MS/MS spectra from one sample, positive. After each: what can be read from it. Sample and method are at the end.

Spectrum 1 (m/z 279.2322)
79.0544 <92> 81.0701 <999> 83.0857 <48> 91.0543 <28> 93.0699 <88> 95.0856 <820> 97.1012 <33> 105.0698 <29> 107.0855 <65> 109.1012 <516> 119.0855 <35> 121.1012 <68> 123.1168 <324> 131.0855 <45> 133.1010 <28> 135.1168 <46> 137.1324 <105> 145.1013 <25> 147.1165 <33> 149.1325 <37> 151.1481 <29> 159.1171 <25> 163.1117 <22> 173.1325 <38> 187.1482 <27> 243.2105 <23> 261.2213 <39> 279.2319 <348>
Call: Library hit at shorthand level: FA 18:3 | C18H30O2 | [M+H]+. Retention 9.7 min.
Peaks: 279.2319 = precursor; 261.2213 = C18H29O+; 163.1117 = C11H15O+; 151.1481 = C11H19+; 149.1325 = C11H17+; 147.1165 = C11H15+; 145.1013 = C11H13+; 137.1324 = C10H17+; 135.1168 = C10H15+; 133.1010 = C10H13+; 131.0855 = C10H11+; 123.1168 = C9H15+; 119.0855 = C9H11+; 109.1012 = C8H13+; 107.0855 = C8H11+; 105.0698 = C8H9+; 97.1012 = C7H13+; 95.0856 = C7H11+; 93.0699 = C7H9+; 83.0857 = C6H11+; 81.0701 = C6H9+; 79.0544 = C6H7+

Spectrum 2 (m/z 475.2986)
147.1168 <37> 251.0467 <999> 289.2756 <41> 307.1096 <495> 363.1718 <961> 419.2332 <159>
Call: C28H44O4P+; most likely C28H43O4P as [M+H]+. No structure assigned. Retention 10.0 min.
Structure candidates for C28H43O4P [M+H]+, most likely first: bis(2,4-ditert-butylphenyl) hydrogen phosphate, CC(C)(C)c1ccc(OP(=O)(O)Oc2ccc(C(C)(C)C)cc2C(C)(C)C)c(C(C)(C)C)c1: 0.41; other: 0.59
Peaks: 363.1718 = C20H28O4P+; 307.1096 = C16H20O4P+; 251.0467 = C12H12O4P+

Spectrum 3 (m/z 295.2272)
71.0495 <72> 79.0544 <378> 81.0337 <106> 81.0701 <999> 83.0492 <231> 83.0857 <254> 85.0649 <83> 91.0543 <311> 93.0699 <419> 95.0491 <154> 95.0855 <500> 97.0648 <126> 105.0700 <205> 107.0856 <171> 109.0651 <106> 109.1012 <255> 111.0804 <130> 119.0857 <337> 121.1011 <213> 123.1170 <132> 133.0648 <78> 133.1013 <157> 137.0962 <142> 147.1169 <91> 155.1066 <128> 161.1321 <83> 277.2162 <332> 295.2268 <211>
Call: Ion formula C18H31O3+; adduct and structure open. Retention 9.7 min.
Peaks: 295.2268 = precursor; 277.2162 = C18H29O2+; 161.1321 = C12H17+; 155.1066 = C9H15O2+; 147.1169 = C11H15+; 137.0962 = C9H13O+; 133.1013 = C10H13+; 133.0648 = C9H9O+; 123.1170 = C9H15+; 119.0857 = C9H11+; 111.0804 = C7H11O+; 109.1012 = C8H13+; 109.0651 = C7H9O+; 107.0856 = C8H11+; 105.0700 = C8H9+; 97.0648 = C6H9O+; 95.0855 = C7H11+; 95.0491 = C6H7O+; 93.0699 = C7H9+; 91.0543 = C7H7+; 85.0649 = C5H9O+; 83.0857 = C6H11+; 83.0492 = C5H7O+; 81.0701 = C6H9+; 81.0337 = C5H5O+; 79.0544 = C6H7+; 71.0495 = C4H7O+

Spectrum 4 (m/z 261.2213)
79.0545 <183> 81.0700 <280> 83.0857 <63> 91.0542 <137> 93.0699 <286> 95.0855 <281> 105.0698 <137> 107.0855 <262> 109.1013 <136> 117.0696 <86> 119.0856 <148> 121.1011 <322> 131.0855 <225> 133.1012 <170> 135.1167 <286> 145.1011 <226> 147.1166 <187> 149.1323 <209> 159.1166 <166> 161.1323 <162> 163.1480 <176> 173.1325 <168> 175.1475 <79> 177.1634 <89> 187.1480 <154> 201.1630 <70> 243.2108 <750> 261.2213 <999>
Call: Ion formula C18H29O+; adduct and structure open. Retention 9.8 min.
Peaks: 261.2213 = precursor; 243.2108 = C18H27+; 201.1630 = C15H21+; 187.1480 = C14H19+; 177.1634 = C13H21+; 175.1475 = C13H19+; 173.1325 = C13H17+; 163.1480 = C12H19+; 161.1323 = C12H17+; 159.1166 = C12H15+; 149.1323 = C11H17+; 147.1166 = C11H15+; 145.1011 = C11H13+; 135.1167 = C10H15+; 133.1012 = C10H13+; 131.0855 = C10H11+; 119.0856 = C9H11+; 117.0696 = C9H9+; 109.1013 = C8H13+; 107.0855 = C8H11+; 105.0698 = C8H9+; 95.0855 = C7H11+; 93.0699 = C7H9+; 91.0542 = C7H7+; 83.0857 = C6H11+; 81.0700 = C6H9+; 79.0545 = C6H7+

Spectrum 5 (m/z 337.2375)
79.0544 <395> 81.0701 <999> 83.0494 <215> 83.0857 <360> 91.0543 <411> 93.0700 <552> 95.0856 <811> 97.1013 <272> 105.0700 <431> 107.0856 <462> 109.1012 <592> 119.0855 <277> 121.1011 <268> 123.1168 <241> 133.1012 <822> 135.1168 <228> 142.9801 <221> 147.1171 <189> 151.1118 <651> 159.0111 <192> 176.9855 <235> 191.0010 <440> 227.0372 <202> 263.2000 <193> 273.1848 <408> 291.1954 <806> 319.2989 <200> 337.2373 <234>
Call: Ion formula C20H33O4+; adduct and structure open. Retention 9.8 min.
Peaks: 337.2373 = precursor; 291.1954 = C18H27O3+; 273.1848 = C18H25O2+; 263.2000 = C17H27O2+; 151.1118 = C10H15O+; 147.1171 = C11H15+; 135.1168 = C10H15+; 133.1012 = C10H13+; 123.1168 = C9H15+; 119.0855 = C9H11+; 109.1012 = C8H13+; 107.0856 = C8H11+; 105.0700 = C8H9+; 97.1013 = C7H13+; 95.0856 = C7H11+; 93.0700 = C7H9+; 91.0543 = C7H7+; 83.0857 = C6H11+; 83.0494 = C5H7O+; 81.0701 = C6H9+; 79.0544 = C6H7+

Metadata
Organisms in the study include: Homo sapiens, Solanum lycopersicum
Instrument: Q Exactive
Study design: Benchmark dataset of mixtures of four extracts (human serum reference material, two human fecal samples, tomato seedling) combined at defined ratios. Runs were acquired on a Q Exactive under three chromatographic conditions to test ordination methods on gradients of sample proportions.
Material: mixture of extracts
Method: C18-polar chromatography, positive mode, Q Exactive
Group: mixture percent fecal 1_fecal 2_tomato_serum: 0_0_75_25
Extract: 70/30 methanol/water, SPE
Title: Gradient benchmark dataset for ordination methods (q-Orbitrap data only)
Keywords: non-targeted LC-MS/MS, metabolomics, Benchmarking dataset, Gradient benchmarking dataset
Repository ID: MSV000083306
